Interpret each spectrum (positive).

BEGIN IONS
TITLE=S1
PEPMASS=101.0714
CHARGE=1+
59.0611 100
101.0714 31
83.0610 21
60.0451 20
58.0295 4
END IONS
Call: Ion formula C4H9N2O+; adduct and structure open. Confidence 0.95. RT = 24.1 min.
Peak formulas, by exact mass: m/z 58.0295 C2H4NO+ | m/z 59.0611 C2H7N2+ | m/z 60.0451 C2H6NO+ | m/z 83.0610 C4H7N2+ | m/z 101.0714 C4H9N2O+ (precursor)

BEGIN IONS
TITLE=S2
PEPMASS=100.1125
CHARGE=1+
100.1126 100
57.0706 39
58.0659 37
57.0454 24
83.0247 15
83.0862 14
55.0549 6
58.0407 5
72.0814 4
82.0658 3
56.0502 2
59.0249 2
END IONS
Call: Likely formula C6H13N ([M+H]+, ion C6H14N+). Confidence 0.91. RT = 24.2 min.
Peak formulas, by exact mass: m/z 55.0549 C4H7+ | m/z 56.0502 C3H6N+ | m/z 57.0706 C4H9+ | m/z 58.0659 C3H8N+ | m/z 72.0814 C4H10N+ | m/z 83.0862 C6H11+ | m/z 100.1126 C6H14N+ (precursor)

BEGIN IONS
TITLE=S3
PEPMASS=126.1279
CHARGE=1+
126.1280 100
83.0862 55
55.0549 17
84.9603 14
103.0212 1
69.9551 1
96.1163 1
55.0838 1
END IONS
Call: Ion formula C8H16N+; adduct and structure open. Confidence 1.00. RT = 24.2 min.
Peak formulas, by exact mass: m/z 55.0549 C4H7+ | m/z 83.0862 C6H11+ | m/z 126.1280 C8H16N+ (precursor)

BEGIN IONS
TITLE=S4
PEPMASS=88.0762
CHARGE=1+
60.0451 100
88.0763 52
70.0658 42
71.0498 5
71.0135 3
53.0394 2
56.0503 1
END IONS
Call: Likely formula C4H9NO ([M+H]+, ion C4H10NO+). Confidence 0.90. RT = 24.3 min.
Candidates for C4H9NO [M+H]+, with the chance of each: N-ethylacetamide, CCNC(C)=O, p=0.26 | 3-methylazetidin-2-ol, CC1CNC1O, p=0.06 | 1-methylazetidin-2-ol, CN1CCC1O, p=0.06 | 2-methylazetidin-2-ol, CC1(O)CCN1, p=0.04 | not listed, p=0.58
Peak formulas, by exact mass: m/z 60.0451 C2H6NO+ | m/z 70.0658 C4H8N+ | m/z 71.0498 C4H7O+ | m/z 88.0763 C4H10NO+ (precursor)

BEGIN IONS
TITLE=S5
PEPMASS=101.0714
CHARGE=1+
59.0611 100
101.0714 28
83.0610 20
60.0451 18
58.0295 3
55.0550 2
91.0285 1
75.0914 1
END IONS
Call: Ion formula C4H9N2O+; adduct and structure open. Confidence 0.95. RT = 24.3 min.
Peak formulas, by exact mass: m/z 59.0611 C2H7N2+ | m/z 60.0451 C2H6NO+ | m/z 83.0610 C4H7N2+ | m/z 101.0714 C4H9N2O+ (precursor)

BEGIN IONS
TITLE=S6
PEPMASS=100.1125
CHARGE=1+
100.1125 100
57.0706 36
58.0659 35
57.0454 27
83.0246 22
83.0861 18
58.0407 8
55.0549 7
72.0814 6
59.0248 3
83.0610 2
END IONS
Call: Likely formula C6H13N ([M+H]+, ion C6H14N+). Confidence 0.91. RT = 24.4 min.
Peak formulas, by exact mass: m/z 55.0549 C4H7+ | m/z 57.0706 C4H9+ | m/z 58.0659 C3H8N+ | m/z 72.0814 C4H10N+ | m/z 83.0861 C6H11+ | m/z 100.1125 C6H14N+ (precursor)

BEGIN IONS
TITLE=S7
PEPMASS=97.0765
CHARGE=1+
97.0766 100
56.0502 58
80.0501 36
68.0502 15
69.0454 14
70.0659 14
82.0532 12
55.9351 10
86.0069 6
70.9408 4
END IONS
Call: Ion formula C5H9N2+; adduct and structure open. Confidence 1.00. RT = 24.4 min.
Peak formulas, by exact mass: m/z 56.0502 C3H6N+ | m/z 68.0502 C4H6N+ | m/z 69.0454 C3H5N2+ | m/z 70.0659 C4H8N+ | m/z 80.0501 C5H6N+ | m/z 97.0766 C5H9N2+ (precursor)

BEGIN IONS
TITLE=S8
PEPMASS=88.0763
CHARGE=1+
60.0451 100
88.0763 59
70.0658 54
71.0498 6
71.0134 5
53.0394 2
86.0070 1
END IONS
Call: Likely formula C4H9NO ([M+H]+, ion C4H10NO+). Confidence 0.91. RT = 24.5 min.
Candidates for C4H9NO [M+H]+, with the chance of each: N-ethylacetamide, CCNC(C)=O, p=0.26 | 3-methylazetidin-2-ol, CC1CNC1O, p=0.06 | 1-methylazetidin-2-ol, CN1CCC1O, p=0.06 | 2-methylazetidin-2-ol, CC1(O)CCN1, p=0.04 | not listed, p=0.58
Peak formulas, by exact mass: m/z 60.0451 C2H6NO+ | m/z 70.0658 C4H8N+ | m/z 71.0498 C4H7O+ | m/z 88.0763 C4H10NO+ (precursor)

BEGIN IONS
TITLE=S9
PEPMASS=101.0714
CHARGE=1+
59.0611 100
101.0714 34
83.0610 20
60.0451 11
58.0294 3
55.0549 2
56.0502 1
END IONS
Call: Ion formula C4H9N2O+; adduct and structure open. Confidence 0.95. RT = 24.5 min.
Peak formulas, by exact mass: m/z 59.0611 C2H7N2+ | m/z 60.0451 C2H6NO+ | m/z 83.0610 C4H7N2+ | m/z 101.0714 C4H9N2O+ (precursor)

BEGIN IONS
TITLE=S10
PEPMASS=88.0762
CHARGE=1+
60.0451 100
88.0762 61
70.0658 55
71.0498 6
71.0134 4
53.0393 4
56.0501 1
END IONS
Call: Likely formula C4H9NO ([M+H]+, ion C4H10NO+). Confidence 0.91. RT = 24.6 min.
Candidates for C4H9NO [M+H]+, with the chance of each: N-ethylacetamide, CCNC(C)=O, p=0.26 | 3-methylazetidin-2-ol, CC1CNC1O, p=0.06 | 1-methylazetidin-2-ol, CN1CCC1O, p=0.06 | 2-methylazetidin-2-ol, CC1(O)CCN1, p=0.04 | not listed, p=0.58
Peak formulas, by exact mass: m/z 60.0451 C2H6NO+ | m/z 70.0658 C4H8N+ | m/z 71.0498 C4H7O+ | m/z 88.0762 C4H10NO+ (precursor)

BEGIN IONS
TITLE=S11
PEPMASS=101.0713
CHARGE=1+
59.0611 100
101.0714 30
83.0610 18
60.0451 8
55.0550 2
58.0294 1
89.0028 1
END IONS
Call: Ion formula C4H9N2O+; adduct and structure open. Confidence 0.95. RT = 24.7 min.
Peak formulas, by exact mass: m/z 59.0611 C2H7N2+ | m/z 60.0451 C2H6NO+ | m/z 83.0610 C4H7N2+ | m/z 101.0714 C4H9N2O+ (precursor)

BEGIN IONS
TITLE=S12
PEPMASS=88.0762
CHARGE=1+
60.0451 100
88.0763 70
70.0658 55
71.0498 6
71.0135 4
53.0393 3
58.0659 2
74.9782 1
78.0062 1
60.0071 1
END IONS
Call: Likely formula C4H9NO ([M+H]+, ion C4H10NO+). Confidence 0.91. RT = 24.8 min.
Candidates for C4H9NO [M+H]+, with the chance of each: N-ethylacetamide, CCNC(C)=O, p=0.26 | 3-methylazetidin-2-ol, CC1CNC1O, p=0.06 | 1-methylazetidin-2-ol, CN1CCC1O, p=0.06 | 2-methylazetidin-2-ol, CC1(O)CCN1, p=0.04 | not listed, p=0.58
Peak formulas, by exact mass: m/z 60.0451 C2H6NO+ | m/z 70.0658 C4H8N+ | m/z 71.0498 C4H7O+ | m/z 88.0763 C4H10NO+ (precursor)

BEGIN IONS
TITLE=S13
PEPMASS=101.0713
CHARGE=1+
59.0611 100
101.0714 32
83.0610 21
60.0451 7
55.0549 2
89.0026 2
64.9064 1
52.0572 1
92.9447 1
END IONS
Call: Ion formula C4H9N2O+; adduct and structure open. Confidence 0.95. RT = 24.8 min.
Peak formulas, by exact mass: m/z 59.0611 C2H7N2+ | m/z 60.0451 C2H6NO+ | m/z 83.0610 C4H7N2+ | m/z 101.0714 C4H9N2O+ (precursor)

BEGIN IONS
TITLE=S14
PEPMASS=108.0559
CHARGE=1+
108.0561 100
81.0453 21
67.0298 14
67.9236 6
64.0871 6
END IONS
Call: Ion formula C5H6N3+; adduct and structure open. Confidence 0.93. RT = 25.0 min.
Peak formulas, by exact mass: m/z 67.0298 C3H3N2+ | m/z 81.0453 C4H5N2+ | m/z 108.0561 C5H6N3+ (precursor)

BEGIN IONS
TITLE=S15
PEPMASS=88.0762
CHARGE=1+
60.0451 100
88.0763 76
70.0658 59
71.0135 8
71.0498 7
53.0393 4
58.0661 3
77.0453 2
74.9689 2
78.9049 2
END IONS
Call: Likely formula C4H9NO ([M+H]+, ion C4H10NO+). Confidence 0.91. RT = 25.0 min.
Candidates for C4H9NO [M+H]+, with the chance of each: N-ethylacetamide, CCNC(C)=O, p=0.26 | 3-methylazetidin-2-ol, CC1CNC1O, p=0.06 | 1-methylazetidin-2-ol, CN1CCC1O, p=0.06 | 2-methylazetidin-2-ol, CC1(O)CCN1, p=0.04 | not listed, p=0.58
Peak formulas, by exact mass: m/z 60.0451 C2H6NO+ | m/z 70.0658 C4H8N+ | m/z 71.0498 C4H7O+ | m/z 88.0763 C4H10NO+ (precursor)

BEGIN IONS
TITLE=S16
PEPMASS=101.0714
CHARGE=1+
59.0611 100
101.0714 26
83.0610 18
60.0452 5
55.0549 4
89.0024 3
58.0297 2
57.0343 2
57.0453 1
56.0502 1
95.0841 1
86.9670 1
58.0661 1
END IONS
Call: Likely formula C4H8N2O ([M+H]+, ion C4H9N2O+). Confidence 0.95. RT = 25.0 min.
Candidates for C4H8N2O [M+H]+, with the chance of each: N'-ethenylacetohydrazide, C=CNNC(C)=O, p=0.11 | not listed, p=0.89
Peak formulas, by exact mass: m/z 59.0611 C2H7N2+ | m/z 60.0452 C2H6NO+ | m/z 83.0610 C4H7N2+ | m/z 101.0714 C4H9N2O+ (precursor)

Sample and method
Acquired on: Q Exactive
Run type: blank
Method: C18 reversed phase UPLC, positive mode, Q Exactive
Study: Massive Cotton pos gutcontent faeces
